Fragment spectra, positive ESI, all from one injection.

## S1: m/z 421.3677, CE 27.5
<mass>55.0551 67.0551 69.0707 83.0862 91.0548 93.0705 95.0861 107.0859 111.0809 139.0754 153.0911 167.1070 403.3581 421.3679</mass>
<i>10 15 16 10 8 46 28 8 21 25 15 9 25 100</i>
<annotation>"C4H7+" "C5H7+" "C5H9+" "C6H11+" "C7H7+" "C7H9+" "C7H11+" "C8H11+" "" "C8H11O2+" "C9H13O2+" "C10H15O2+" "" "precursor"</annotation>
Annotation: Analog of Cholestan-3-One (CC(C)CCCC(C)C1CCC2C3CCC4CC(=O)CCC4(C)C3CCC12C); mass difference +34.0055, +H2O2. Formula C27H48O3, [M+H]+. The formula is firmer than the structure.

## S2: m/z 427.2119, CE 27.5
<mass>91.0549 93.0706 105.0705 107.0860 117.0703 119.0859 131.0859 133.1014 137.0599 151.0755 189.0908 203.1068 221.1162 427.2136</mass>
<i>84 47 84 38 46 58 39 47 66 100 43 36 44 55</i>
<annotation>"C7H7+" "C7H9+" "C8H9+" "C8H11+" "C9H9+" "C9H11+" "C10H11+" "C10H13+" "C8H9O2+" "C9H11O2+" "C12H13O2+" "C13H15O2+" "" "precursor"</annotation>
Annotation: Best ion formula, uncertain: C25H31O6+. Confidence 0.76.

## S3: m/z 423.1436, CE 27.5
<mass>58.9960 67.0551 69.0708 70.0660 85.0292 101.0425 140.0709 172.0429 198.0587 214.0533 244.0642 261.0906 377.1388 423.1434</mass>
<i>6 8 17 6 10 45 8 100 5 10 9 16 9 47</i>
<annotation>"C2H3S+" "C5H7+" "C5H9+" "C4H8N+" "C4H5O2+" "C5H9S+" "C7H10NO2+" "C7H10NO2S+" "C9H12NO2S+" "C9H12NO3S+" "C10H14NO4S+" "C10H17N2O4S+" "C15H25N2O7S+ (loss of CH2O2)" "precursor"</annotation>
Annotation: Likely formula C16H26N2O9S ([M+H]+, ion C16H27N2O9S+). Confidence 0.93.

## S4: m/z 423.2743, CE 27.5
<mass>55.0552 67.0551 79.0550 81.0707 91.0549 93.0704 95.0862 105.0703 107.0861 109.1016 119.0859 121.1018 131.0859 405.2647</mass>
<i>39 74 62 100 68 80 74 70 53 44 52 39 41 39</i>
<annotation>"C4H7+" "C5H7+" "C6H7+" "C6H9+" "C7H7+" "C7H9+" "C7H11+" "C8H9+" "C8H11+" "C8H13+" "C9H11+" "C9H13+" "C10H11+" "C24H37O5+ (loss of H2O)"</annotation>
Annotation: Composition C24H39O6+; not identified further. Confidence 0.99.

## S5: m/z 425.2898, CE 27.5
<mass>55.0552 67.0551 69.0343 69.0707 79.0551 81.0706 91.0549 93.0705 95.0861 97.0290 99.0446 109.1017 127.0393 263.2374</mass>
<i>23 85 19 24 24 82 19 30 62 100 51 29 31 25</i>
<annotation>"C4H7+" "C5H7+" "C4H5O+" "C5H9+" "C6H7+" "C6H9+" "C7H7+" "C7H9+" "C7H11+" "C5H5O2+" "C5H7O2+" "C8H13+" "C6H7O3+" "C18H31O+"</annotation>
Annotation: Composition C24H41O6+; not identified further. Confidence 1.00.

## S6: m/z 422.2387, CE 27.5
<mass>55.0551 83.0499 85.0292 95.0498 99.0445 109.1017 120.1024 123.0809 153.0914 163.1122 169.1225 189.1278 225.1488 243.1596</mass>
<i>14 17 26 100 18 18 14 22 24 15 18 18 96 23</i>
<annotation>"C4H7+" "C5H7O+" "C4H5O2+" "C6H7O+" "C5H7O2+" "C8H13+" "" "C8H11O+" "C9H13O2+" "C11H15O+" "C10H17O2+" "C13H17O+" "C13H21O3+" "C13H23O4+"</annotation>
Annotation: Likely formula C19H32O9 ([M+NH4]+, ion C19H36NO9+). Confidence 0.97.

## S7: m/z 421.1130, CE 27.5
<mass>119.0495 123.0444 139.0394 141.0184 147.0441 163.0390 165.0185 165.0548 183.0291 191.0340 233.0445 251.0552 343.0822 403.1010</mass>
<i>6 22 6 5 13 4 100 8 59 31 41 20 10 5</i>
<annotation>"C8H7O+" "C7H7O2+" "C7H7O3+" "C6H5O4+" "C9H7O2+" "" "C8H5O4+" "C9H9O3+" "C8H7O5+" "C10H7O4+" "C12H9O5+" "C12H11O6+" "C18H15O7+ (loss of C2H6O3)" ""</annotation>
Annotation: Likely formula C20H20O10 ([M+H]+, ion C20H21O10+). Confidence 0.76.

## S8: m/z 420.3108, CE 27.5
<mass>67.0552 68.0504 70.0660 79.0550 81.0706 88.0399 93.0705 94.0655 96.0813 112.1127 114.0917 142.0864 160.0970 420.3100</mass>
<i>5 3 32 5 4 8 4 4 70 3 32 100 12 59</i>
<annotation>"C5H7+" "" "C4H8N+" "C6H7+" "" "C3H6NO2+" "C7H9+" "C6H8N+" "C6H10N+" "" "C6H12NO+" "C7H12NO2+" "C7H14NO3+" "precursor"</annotation>
Annotation: Composition C25H42NO4+; not identified further. Confidence 0.99.

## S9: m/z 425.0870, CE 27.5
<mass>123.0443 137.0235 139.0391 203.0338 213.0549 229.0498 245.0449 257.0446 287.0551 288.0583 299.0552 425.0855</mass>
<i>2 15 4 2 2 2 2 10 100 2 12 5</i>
<annotation>"" "C7H5O3+" "C7H7O3+" "" "" "" "" "C14H9O5+" "C15H11O6+" "" "C16H11O6+" "precursor"</annotation>
Annotation: Composition C22H17O9+; not identified further. Confidence 0.98.

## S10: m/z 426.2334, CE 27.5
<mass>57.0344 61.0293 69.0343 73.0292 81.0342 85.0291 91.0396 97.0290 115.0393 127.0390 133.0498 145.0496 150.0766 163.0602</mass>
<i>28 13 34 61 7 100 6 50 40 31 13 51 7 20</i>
<annotation>"C3H5O+" "C2H5O2+" "C4H5O+" "C3H5O2+" "C5H5O+" "C4H5O2+" "C3H7O3+" "C5H5O2+" "C5H7O3+" "C6H7O3+" "C5H9O4+" "C6H9O4+" "C5H12NO4+" "C6H11O5+"</annotation>
Annotation: Likely formula C18H32O10 ([M+NH4]+, ion C18H36NO10+). Class: Fatty Acyls. Confidence 0.98.
Candidates for C18H32O10 [M+NH4]+, with the chance of each: CCCC=CCCOC1OC(COC2OCC(O)C(O)C2O)C(O)C(O)C1O (in silico), p=0.10; C=CC(CCCC)OC1OC(COC2OCC(O)C(O)C2O)C(O)C(O)C1O (in silico), p=0.03; none of these, p=0.87

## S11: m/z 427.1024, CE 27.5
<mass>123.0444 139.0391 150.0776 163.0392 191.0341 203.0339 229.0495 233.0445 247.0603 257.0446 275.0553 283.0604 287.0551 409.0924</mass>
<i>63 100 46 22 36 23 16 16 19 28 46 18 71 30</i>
<annotation>"C7H7O2+" "C7H7O3+" "" "C9H7O3+" "C10H7O4+" "C11H7O4+" "C13H9O4+" "C12H9O5+" "C13H11O5+" "C14H9O5+" "C14H11O6+" "C16H11O5+" "C15H11O6+" "C22H17O8+ (loss of H2O)"</annotation>
Annotation: Likely formula C22H18O9 ([M+H]+, ion C22H19O9+). Confidence 0.92.

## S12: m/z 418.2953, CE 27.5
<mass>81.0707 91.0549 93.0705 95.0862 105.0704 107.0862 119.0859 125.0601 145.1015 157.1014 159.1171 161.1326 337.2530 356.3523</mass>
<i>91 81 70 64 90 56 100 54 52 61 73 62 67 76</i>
<annotation>"C6H9+" "C7H7+" "C7H9+" "C7H11+" "C8H9+" "C8H11+" "C9H11+" "C7H9O2+" "C11H13+" "C12H13+" "C12H15+" "C12H17+" "C24H33O+ (loss of CH7NO3)" ""</annotation>
Annotation: Composition C25H40NO4+; not identified further. Confidence 0.96.

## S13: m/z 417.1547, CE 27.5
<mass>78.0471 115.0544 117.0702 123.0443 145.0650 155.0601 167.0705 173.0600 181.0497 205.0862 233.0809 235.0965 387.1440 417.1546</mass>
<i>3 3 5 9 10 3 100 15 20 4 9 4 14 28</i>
<annotation>"" "" "C9H9+" "C7H7O2+" "C10H9O+" "" "C9H11O3+" "C11H9O2+" "C9H9O4+" "" "C13H13O4+" "" "C21H23O7+ (loss of CH2O)" "precursor"</annotation>
Annotation: Composition C22H25O8+; not identified further. Class: Furanoid lignans. Confidence 0.99.
Candidates for C22H26O9 [M+H-H2O]+, with the chance of each: Ciwujiatone, COc1cc(C(=O)C2COC(c3cc(OC)c(O)c(OC)c3)C2CO)cc(OC)c1O, p=0.34; none of these, p=0.66

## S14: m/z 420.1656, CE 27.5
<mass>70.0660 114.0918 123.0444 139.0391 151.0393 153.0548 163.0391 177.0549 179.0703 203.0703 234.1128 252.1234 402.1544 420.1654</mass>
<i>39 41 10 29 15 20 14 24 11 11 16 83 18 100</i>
<annotation>"C4H8N+" "C6H12NO+" "C7H7O2+" "C7H7O3+" "C8H7O3+" "C8H9O3+" "C9H7O3+" "C10H9O3+" "C10H11O3+" "C12H11O3+" "C13H16NO3+" "C13H18NO4+" "" "precursor"</annotation>
Annotation: Likely formula C21H25NO8 ([M+H]+, ion C21H26NO8+). Confidence 1.00.

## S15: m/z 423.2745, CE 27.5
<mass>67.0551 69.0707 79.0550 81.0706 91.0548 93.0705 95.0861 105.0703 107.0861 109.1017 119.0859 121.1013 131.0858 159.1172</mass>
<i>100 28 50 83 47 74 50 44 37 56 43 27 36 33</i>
<annotation>"C5H7+" "C5H9+" "C6H7+" "C6H9+" "C7H7+" "C7H9+" "C7H11+" "C8H9+" "C8H11+" "C8H13+" "C9H11+" "C9H13+" "C10H11+" "C12H15+"</annotation>
Annotation: Composition C24H39O6+; not identified further. Confidence 0.99.

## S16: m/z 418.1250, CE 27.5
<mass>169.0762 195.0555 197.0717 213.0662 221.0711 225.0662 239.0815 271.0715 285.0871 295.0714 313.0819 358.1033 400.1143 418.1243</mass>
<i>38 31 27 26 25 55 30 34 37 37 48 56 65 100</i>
<annotation>"C11H9N2+" "C12H7N2O+" "C12H9N2O+" "C12H9N2O2+" "C14H9N2O+" "C13H9N2O2+" "C14H11N2O2+" "C14H11N2O4+" "C15H13N2O4+" "C16H11N2O4+" "C16H13N2O5+" "C17H16N3O6+ (loss of C2H4O2)" "C19H18N3O7+ (loss of H2O)" "precursor"</annotation>
Annotation: Likely formula C19H19N3O8 ([M+H]+, ion C19H20N3O8+). Class: Harmala alkaloids. Confidence 0.97.

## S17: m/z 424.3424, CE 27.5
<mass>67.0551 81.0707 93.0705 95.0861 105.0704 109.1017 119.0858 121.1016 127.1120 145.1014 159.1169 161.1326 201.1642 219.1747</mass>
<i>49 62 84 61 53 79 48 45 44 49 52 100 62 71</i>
<annotation>"C5H7+" "C6H9+" "C7H9+" "C7H11+" "C8H9+" "C8H13+" "C9H11+" "C9H13+" "C8H15O+" "C11H13+" "C12H15+" "C12H17+" "C15H21+" "C15H23O+"</annotation>
Annotation: Likely formula C25H42O4 ([M+NH4]+, ion C25H46NO4+). Confidence 0.94.

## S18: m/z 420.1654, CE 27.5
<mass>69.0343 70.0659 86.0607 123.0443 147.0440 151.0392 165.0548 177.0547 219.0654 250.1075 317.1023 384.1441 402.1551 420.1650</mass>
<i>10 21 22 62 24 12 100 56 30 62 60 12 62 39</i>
<annotation>"C4H5O+" "C4H8N+" "C4H8NO+" "C7H7O2+" "C9H7O2+" "C8H7O3+" "C9H9O3+" "C10H9O3+" "C12H11O4+" "C13H16NO4+" "C17H17O6+" "C21H22NO6+ (loss of 2 H2O)" "C21H24NO7+ (loss of H2O)" "precursor"</annotation>
Annotation: Likely formula C21H25NO8 ([M+H]+, ion C21H26NO8+). Class: Flavonoids. Confidence 0.98.

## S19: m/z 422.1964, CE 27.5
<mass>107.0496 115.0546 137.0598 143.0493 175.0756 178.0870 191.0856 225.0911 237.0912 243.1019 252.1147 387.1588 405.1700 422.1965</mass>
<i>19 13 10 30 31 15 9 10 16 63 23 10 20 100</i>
<annotation>"C7H7O+" "C9H7+" "C8H9O2+" "C10H7O+" "C11H11O2+" "C10H12NO2+" "C15H11+" "C15H13O2+" "C16H13O2+" "C15H15O3+" "C17H16O2+•" "" "C25H25O5+ (loss of NH3)" "precursor"</annotation>
Annotation: Likely formula C25H27NO5 ([M+H]+, ion C25H28NO5+). Class: Isoquinolines and derivatives. Confidence 0.99.
Candidates for C25H27NO5 [M+H]+, with the chance of each: COc1cc2c(cc1O)C(Cc1ccc(Oc3cc(CO)ccc3OC)cc1)NCC2 (in silico), p=0.13; none of these, p=0.87

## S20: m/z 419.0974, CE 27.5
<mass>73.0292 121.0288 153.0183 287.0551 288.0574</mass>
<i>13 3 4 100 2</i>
<annotation>"C3H5O2+" "C7H5O2+" "C7H5O4+" "C15H11O6+" ""</annotation>
Annotation: Neutral formula C20H18O10 ([M+H]+); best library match Kaempferol-3-O-arabinoside, SMILES O=c1c(OC2OCC(O)C(O)C2O)c(-c2ccc(O)cc2)oc2cc(O)cc(O)c12. No standard was run, so an isomer is possible. Belongs to Flavonoids.

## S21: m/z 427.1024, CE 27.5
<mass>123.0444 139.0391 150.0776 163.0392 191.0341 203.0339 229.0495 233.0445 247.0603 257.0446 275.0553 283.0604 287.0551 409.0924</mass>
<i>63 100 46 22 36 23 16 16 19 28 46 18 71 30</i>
<annotation>"C7H7O2+" "C7H7O3+" "" "C9H7O3+" "C10H7O4+" "C11H7O4+" "C13H9O4+" "C12H9O5+" "C13H11O5+" "C14H9O5+" "C14H11O6+" "C16H11O5+" "C15H11O6+" "C22H17O8+ (loss of H2O)"</annotation>
Annotation: Likely formula C22H18O9 ([M+H]+, ion C22H19O9+). Confidence 0.92.

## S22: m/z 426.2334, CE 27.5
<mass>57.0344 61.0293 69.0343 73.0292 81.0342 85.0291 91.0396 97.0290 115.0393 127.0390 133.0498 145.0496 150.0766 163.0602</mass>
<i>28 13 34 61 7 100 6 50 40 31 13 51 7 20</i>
<annotation>"C3H5O+" "C2H5O2+" "C4H5O+" "C3H5O2+" "C5H5O+" "C4H5O2+" "C3H7O3+" "C5H5O2+" "C5H7O3+" "C6H7O3+" "C5H9O4+" "C6H9O4+" "C5H12NO4+" "C6H11O5+"</annotation>
Annotation: Likely formula C18H32O10 ([M+NH4]+, ion C18H36NO10+). Class: Fatty Acyls. Confidence 0.98.
Candidates for C18H32O10 [M+NH4]+, with the chance of each: CCCC=CCCOC1OC(COC2OCC(O)C(O)C2O)C(O)C(O)C1O (in silico), p=0.10; C=CC(CCCC)OC1OC(COC2OCC(O)C(O)C2O)C(O)C(O)C1O (in silico), p=0.03; none of these, p=0.87

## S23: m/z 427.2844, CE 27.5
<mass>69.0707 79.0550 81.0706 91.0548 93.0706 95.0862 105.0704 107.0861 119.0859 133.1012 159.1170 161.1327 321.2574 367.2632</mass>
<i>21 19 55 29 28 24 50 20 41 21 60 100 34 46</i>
<annotation>"C5H9+" "C6H7+" "C6H9+" "C7H7+" "C7H9+" "C7H11+" "C8H9+" "C8H11+" "C9H11+" "C10H13+" "C12H15+" "C12H17+" "" "C25H35O2+ (loss of C2H4O2)"</annotation>
Annotation: Composition C27H39O4+; not identified further. Confidence 0.92.

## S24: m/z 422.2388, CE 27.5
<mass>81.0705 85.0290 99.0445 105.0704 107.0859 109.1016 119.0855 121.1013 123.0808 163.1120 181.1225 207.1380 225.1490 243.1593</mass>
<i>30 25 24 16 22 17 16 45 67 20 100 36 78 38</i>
<annotation>"C6H9+" "C4H5O2+" "C5H7O2+" "C8H9+" "C8H11+" "C8H13+" "C9H11+" "C9H13+" "C8H11O+" "C11H15O+" "C11H17O2+" "C13H19O2+" "C13H21O3+" "C13H23O4+"</annotation>
Annotation: Likely formula C19H32O9 ([M+NH4]+, ion C19H36NO9+). Confidence 0.96.

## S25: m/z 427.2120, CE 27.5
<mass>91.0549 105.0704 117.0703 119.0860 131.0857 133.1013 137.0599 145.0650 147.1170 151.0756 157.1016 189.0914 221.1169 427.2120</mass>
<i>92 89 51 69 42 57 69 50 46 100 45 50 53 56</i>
<annotation>"C7H7+" "C8H9+" "C9H9+" "C9H11+" "C10H11+" "C10H13+" "C8H9O2+" "C10H9O+" "C11H15+" "C9H11O2+" "C12H13+" "C12H13O2+" "C13H17O3+" "precursor"</annotation>
Annotation: Best ion formula, uncertain: C25H31O6+. Confidence 0.76.

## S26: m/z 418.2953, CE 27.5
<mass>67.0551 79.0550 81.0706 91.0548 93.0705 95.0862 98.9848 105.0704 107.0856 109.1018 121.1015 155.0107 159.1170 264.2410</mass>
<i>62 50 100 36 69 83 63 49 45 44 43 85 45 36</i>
<annotation>"C5H7+" "C6H7+" "C6H9+" "C7H7+" "C7H9+" "C7H11+" "" "C8H9+" "C8H11+" "C8H13+" "C9H13+" "" "C12H15+" ""</annotation>
Annotation: Composition C25H40NO4+; not identified further. Confidence 0.99.

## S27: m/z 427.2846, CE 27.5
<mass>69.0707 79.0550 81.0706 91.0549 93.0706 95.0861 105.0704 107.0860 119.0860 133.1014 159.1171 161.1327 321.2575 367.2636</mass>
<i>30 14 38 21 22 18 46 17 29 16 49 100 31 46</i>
<annotation>"C5H9+" "C6H7+" "C6H9+" "C7H7+" "C7H9+" "C7H11+" "C8H9+" "C8H11+" "C9H11+" "C10H13+" "C12H15+" "C12H17+" "C24H33+" "C25H35O2+ (loss of C2H4O2)"</annotation>
Annotation: Composition C27H39O4+; not identified further. Confidence 0.92.

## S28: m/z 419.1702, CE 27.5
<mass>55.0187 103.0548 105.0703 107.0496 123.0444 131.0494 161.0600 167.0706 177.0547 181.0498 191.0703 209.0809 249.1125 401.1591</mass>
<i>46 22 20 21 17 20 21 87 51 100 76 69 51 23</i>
<annotation>"C3H3O+" "C8H7+" "C8H9+" "C7H7O+" "C7H7O2+" "C9H7O+" "C10H9O2+" "C9H11O3+" "C10H9O3+" "C9H9O4+" "C11H11O3+" "C11H13O4+" "C14H17O4+" ""</annotation>
Annotation: Composition C22H27O8+; not identified further. Confidence 1.00.
Candidates, with the chance of each: syringaresinol, COc1cc(C2OCC3C(c4cc(OC)c(O)c(OC)c4)OCC23)cc(OC)c1O as [M+H]+, p=0.14; COc1cc(C(O)C(CO)Oc2c(OC)cc(C=CCO)cc2OC)cc(OC)c1O as [M+H-H2O]+, p=0.04; COc1cc(C2OC(c3cc(OC)c(O)c(OC)c3)C(CO)C2CO)cc(OC)c1O as [M+H-H2O]+, p=0.04; none of these, p=0.78

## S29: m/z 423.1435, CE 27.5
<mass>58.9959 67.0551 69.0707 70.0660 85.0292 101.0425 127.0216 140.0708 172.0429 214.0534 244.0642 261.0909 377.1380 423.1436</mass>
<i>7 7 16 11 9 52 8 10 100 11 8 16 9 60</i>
<annotation>"C2H3S+" "C5H7+" "C5H9+" "C4H8N+" "C4H5O2+" "C5H9S+" "C6H7OS+" "C7H10NO2+" "C7H10NO2S+" "C9H12NO3S+" "C10H14NO4S+" "C10H17N2O4S+" "C15H25N2O7S+ (loss of CH2O2)" "precursor"</annotation>
Annotation: Likely formula C16H26N2O9S ([M+H]+, ion C16H27N2O9S+). Confidence 0.92.

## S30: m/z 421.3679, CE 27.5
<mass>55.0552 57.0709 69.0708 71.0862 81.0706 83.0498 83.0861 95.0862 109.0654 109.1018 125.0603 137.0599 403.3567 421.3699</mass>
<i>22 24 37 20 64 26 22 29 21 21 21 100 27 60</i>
<annotation>"C4H7+" "C4H9+" "C5H9+" "C5H11+" "C6H9+" "C5H7O+" "C6H11+" "C7H11+" "C7H9O+" "C8H13+" "C7H9O2+" "C8H9O2+" "" "precursor"</annotation>
Annotation: Composition C27H49O3+; not identified further. Class: Prenol lipids. Confidence 1.00.

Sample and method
Source given for the study: Laurus nobilis
Instrument: Q Exactive
Study: Reference metabolome of Laurus nobilis, several tissues, redundant spectra removed
